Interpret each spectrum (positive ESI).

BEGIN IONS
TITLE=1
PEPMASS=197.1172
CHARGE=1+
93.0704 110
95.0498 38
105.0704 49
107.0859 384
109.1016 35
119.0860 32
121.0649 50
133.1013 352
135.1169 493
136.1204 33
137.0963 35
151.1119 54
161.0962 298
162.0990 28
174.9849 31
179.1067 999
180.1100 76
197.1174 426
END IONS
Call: C11H16O3, seen as [M+H]+. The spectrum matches Loliolide, CC1(C)CC(O)CC2(C)OC(=O)C=C12 (MSI level 2). Regioisomers cannot be ruled out by MS2. Compound class: Organoheterocyclic compounds / Benzofurans. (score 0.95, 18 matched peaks). Retention 137 s.

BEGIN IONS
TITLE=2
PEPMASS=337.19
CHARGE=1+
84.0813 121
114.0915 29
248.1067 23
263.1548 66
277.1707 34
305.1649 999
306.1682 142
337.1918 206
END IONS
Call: Losses: CH4O (methanol) to 305.1649, C3H6O2 (methyl acetate or propionic acid) to 263.1548. Diagnostic: 84.0813 tetrahydropyridinium (piperidine type). Putatively Stemmadenine (C21H26N2O3, [M+H-H2O]+): CC=C1CN2CCc3c([nH]c4ccccc34)C(CO)(C(=O)OC)C1CC2. Compound class: Alkaloids and derivatives > Strychnos alkaloids. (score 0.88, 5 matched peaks). Retention 162 s.

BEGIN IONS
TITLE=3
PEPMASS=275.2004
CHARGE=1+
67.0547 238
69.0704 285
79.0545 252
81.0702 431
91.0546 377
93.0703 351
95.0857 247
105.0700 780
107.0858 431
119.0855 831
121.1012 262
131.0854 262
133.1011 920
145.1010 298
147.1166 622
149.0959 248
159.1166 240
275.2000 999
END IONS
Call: Fragment formulas: 119.0855 C9H11+, 105.0700 C8H9+. C18H28O3, seen as [M+H-H2O]+: FA 18:4;O. Compound class: fatty acid. Retention 198 s.

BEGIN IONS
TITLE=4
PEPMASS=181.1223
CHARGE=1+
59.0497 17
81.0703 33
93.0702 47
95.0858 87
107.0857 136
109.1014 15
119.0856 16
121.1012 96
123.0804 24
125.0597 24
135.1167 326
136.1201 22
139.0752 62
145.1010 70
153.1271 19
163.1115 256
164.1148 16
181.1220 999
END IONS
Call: Losses: H2O (water) to 163.1115, H4O2 (two waters) to 145.1010, C3H6O2 (methyl acetate or propionic acid) to 107.0857. C11H16O2, seen as [M+H]+. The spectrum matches Dihydroactinidiolide, CC1(C)CCCC2(C)OC(=O)C=C12 (MSI level 2). Belongs to Organoheterocyclic compounds / Benzofurans. Retention 221 s.

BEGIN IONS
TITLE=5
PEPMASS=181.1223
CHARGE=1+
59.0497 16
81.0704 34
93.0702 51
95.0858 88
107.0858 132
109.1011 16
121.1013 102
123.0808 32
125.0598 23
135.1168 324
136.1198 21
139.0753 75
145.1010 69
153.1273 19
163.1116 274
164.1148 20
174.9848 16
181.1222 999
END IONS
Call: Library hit: Dihydroactinidiolide; C11H16O2; [M+H]+; CC1(C)CCCC2(C)OC(=O)C=C12. Class: Organoheterocyclic compounds > Benzofurans. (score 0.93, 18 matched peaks). Retention 224 s.

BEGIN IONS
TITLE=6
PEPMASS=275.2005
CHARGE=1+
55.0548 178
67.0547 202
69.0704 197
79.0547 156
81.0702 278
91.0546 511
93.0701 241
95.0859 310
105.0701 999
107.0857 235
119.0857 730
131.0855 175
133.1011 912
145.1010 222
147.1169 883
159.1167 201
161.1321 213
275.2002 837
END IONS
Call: Peaks explained: 147.1169 C11H15+, 119.0857 C9H11+, 105.0701 C8H9+, 91.0546 C7H7+. [M+H-H2O]+ of FA 18:4;O, C18H28O3; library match, given at the level the spectrum supports. Only the carbons, unsaturation and extra oxygens of the chain are known. Class: fatty acid. Retention 249 s.

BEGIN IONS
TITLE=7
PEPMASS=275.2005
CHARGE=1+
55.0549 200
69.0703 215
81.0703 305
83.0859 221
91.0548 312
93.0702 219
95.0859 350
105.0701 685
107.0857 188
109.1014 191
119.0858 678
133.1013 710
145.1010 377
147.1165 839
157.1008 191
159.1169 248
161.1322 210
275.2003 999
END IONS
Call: Main product ions: 147.1165 C11H15+, 145.1010 C11H13+, 119.0858 C9H11+, 105.0701 C8H9+. [M+H-H2O]+ of FA 18:4;O, C18H28O3; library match, given at the level the spectrum supports. Only the carbons, unsaturation and extra oxygens of the chain are known. Class: fatty acid. Retention 254 s.

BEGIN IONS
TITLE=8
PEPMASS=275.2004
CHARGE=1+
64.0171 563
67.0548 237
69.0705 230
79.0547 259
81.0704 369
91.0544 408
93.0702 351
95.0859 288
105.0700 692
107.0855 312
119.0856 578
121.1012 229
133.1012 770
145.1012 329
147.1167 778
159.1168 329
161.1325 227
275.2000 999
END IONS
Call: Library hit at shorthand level: FA 18:4;O | C18H28O3 | [M+H-H2O]+. Class: fatty acid. Retention 272 s.

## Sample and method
Sample origin: Euphorbiaceae
Acquired on: Q-Exactive Plus
Preparation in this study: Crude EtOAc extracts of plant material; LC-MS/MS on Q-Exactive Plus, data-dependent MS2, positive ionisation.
Method: Q-Exactive Plus, ddMS2, positive mode
Setting: New Caledonia
Extract: ethyl acetate
Material: plant crude extract
Dataset: New Caledonian Euphorbiaceae part2
MassIVE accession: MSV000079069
